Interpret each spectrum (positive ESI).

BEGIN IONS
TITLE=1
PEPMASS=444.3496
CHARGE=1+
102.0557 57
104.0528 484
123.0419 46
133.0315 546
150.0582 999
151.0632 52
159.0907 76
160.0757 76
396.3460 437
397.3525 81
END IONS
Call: C25H49NO3S, [M+H]+, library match (level 2). SMILES C(CCCCCC)CCCCCCCCCCCCC(=O)NC(CCSC)C(=O)O Chain, branch and double-bond positions are not determined. Retention time: 575 s.
Peak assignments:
- 396.3460: C24H46NO3+ (CH4S lost)
- 150.0582: C5H12NO2S+
- 133.0315: C5H9O2S+
- 104.0528: C4H10NS+
- 102.0557: C4H8NO2+

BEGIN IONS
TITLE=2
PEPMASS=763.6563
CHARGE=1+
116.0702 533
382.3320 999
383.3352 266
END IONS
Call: Ion formula C46H87N2O6+; adduct and structure open. Likely class: Carboxylic acids and derivatives. Estimated probability 0.98. Retention time: 547 s.
Peak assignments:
- 382.3320: C23H44NO3+
- 116.0702: C5H10NO2+

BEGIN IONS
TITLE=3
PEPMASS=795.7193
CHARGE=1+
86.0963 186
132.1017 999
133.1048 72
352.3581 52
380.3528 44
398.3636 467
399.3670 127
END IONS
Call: Ion formula C48H95N2O6+; adduct and structure open. Estimated probability 0.99. Retention time: 559 s.
Peak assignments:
- 398.3636: C27H46N2+•
- 132.1017: C6H14NO2+
- 86.0963: C5H12N+
Possible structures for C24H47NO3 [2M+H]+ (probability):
- 30% 4-methyl-2-(octadecanoylamino)pentanoic acid, CCCCCCCCCCCCCCCCCC(=O)NC(CC(C)C)C(=O)O
- 8% 2-(octadecanoylamino)hexanoic acid, CCCCCCCCCCCCCCCCCC(=O)NC(CCCC)C(=O)O
- 62% none of these

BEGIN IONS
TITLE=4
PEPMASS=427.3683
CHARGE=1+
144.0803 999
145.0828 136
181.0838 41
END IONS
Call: Tryptamide 426.4, C28H46N2O, [M+H]+, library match (level 2). SMILES C(CCCCCCCCCCCCCCC)CC(=O)NCCc1c[nH]c2ccccc12 The spectrum does not place double bonds or branches. Belongs to Organoheterocyclic compounds / Indoles and derivatives. Retention time: 584 s.
Peak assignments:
- 144.0803: C10H10N+

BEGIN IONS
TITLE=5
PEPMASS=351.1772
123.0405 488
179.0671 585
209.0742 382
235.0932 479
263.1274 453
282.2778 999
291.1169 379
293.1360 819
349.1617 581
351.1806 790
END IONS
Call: No confident match or formula. Retention time: 591 s.

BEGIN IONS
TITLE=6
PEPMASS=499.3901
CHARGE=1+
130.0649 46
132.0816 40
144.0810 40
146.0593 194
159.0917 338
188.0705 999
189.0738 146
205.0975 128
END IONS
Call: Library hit: CCCCCCCCCCCCCCCCCCCC(=O)NC(Cc1c[nH]c2ccccc12)C(=O)O; C31H50N2O3; [M+H]+. Chain isomers are possible. Retention time: 573 s.
Peak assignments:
- 205.0975: C11H13N2O2+
- 188.0705: C11H10NO2+
- 159.0917: C10H11N2+
- 146.0593: C9H8NO+
- 144.0810: C10H10N+
- 130.0649: C9H8N+

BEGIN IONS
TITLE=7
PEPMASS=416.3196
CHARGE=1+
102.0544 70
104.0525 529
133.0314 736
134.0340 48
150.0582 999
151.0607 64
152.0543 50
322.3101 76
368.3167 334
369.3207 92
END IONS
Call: C23H45NO3S, [M+H]+, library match (level 2). SMILES CCCCCCCCCCCCCCCCCC(=O)NC(CCSC)C(=O)O Branching and double-bond position are not determined by this spectrum. Retention time: 543 s.
Peak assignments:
- 322.3101: C21H40NO+ (C2H6O2S lost)
- 150.0582: C5H12NO2S+
- 133.0314: C5H9O2S+
- 104.0525: C4H10NS+
- 102.0544: C4H8NO2+

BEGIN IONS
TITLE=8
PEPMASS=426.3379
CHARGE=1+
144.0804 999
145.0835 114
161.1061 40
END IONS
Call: Ion formula C28H44NO2+; adduct and structure open. Likely class: Indoles and derivatives. Estimated probability 0.95. Retention time: 552 s.
Peak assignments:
- 144.0804: C10H10N+

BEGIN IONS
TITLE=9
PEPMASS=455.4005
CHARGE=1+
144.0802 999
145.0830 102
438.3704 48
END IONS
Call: [M+H]+, C30H50N2O, CCCCCCCCCCCCCCCCCCCC(=O)NCCc1c[nH]c2ccccc12, tryptamine-C20:0 [level 2] Branching and double-bond position are not determined by this spectrum. Class: Organoheterocyclic compounds / Indoles and derivatives. Retention time: 607 s.
Peak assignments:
- 438.3704: C30H48NO+ (NH3 lost)
- 144.0802: C10H10N+

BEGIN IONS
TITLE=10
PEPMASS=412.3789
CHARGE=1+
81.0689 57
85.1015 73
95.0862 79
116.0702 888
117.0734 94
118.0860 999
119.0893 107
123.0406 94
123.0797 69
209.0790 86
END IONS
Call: Ion C25H50NO3+, likely [M+H]+ of C25H49NO3; structure open. Likely class: Carboxylic acids and derivatives. Estimated probability 0.99. Retention time: 581 s.
Peak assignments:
- 123.0797: C8H11O+
- 118.0860: C5H12NO2+
- 116.0702: C5H10NO2+
- 95.0862: C7H11+
- 85.1015: C6H13+
- 81.0689: C6H9+
Possible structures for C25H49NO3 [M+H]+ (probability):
- 11% Val-C20:0, CCCCCCCCCCCCCCCCCCCC(=O)NC(C(=O)O)C(C)C (in silico)
- 89% none of these

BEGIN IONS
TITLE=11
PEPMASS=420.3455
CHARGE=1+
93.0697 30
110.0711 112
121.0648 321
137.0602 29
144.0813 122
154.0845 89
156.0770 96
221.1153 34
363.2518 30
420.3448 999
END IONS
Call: Ion C24H47NNaO3+, likely [M+Na]+ of C24H47NO3; structure open. Likely class: Carboxylic acids and derivatives. Another ion of the same compound would help confirm this. Estimated probability 0.93. Retention time: 560 s.
Peak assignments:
- 420.3448: C24H47NNaO3+ precursor
- 137.0602: C8H9O2+
- 121.0648: C8H9O+
- 93.0697: C7H9+

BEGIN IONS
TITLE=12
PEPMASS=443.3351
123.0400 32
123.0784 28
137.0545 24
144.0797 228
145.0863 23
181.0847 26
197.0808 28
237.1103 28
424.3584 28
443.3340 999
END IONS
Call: No confident match or formula. Retention time: 593 s.

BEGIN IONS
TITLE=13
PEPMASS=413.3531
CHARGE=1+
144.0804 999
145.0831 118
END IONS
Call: Ion C27H45N2O+, likely [M+H]+ of C27H44N2O; structure open. Likely class: Indoles and derivatives. Estimated probability 0.94. Retention time: 561 s.
Peak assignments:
- 144.0804: C10H10N+
Possible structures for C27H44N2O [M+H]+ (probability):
- 17% Heptadecanoic acid tryptamide, CCCCCCCCCCCCCCCCC(=O)NCCc1c[nH]c2ccccc12
- 83% none of these

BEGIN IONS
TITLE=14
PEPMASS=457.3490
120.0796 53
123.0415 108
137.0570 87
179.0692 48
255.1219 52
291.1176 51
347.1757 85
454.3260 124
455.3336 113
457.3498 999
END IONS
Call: Not annotated. Retention time: 585 s.

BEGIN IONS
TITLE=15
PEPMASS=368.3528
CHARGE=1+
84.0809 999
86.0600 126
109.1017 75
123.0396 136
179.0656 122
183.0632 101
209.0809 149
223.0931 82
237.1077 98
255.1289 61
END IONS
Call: Ion formula C23H46NO2+; adduct and structure open. Estimated probability 0.98. Retention time: 579 s.
Peak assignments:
- 109.1017: C8H13+
- 86.0600: C4H8NO+
- 84.0809: C5H10N+

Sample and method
MS platform: maXis
Run type: standard
Method: LC-MS/MS positive mode, maXis Q-ToF
Material: synthetic N-acyl amide mixture from C18:0 fatty acid
Dataset: Synthetic mixtures of acyl amides
Keywords: acyl amides, lipid
Repository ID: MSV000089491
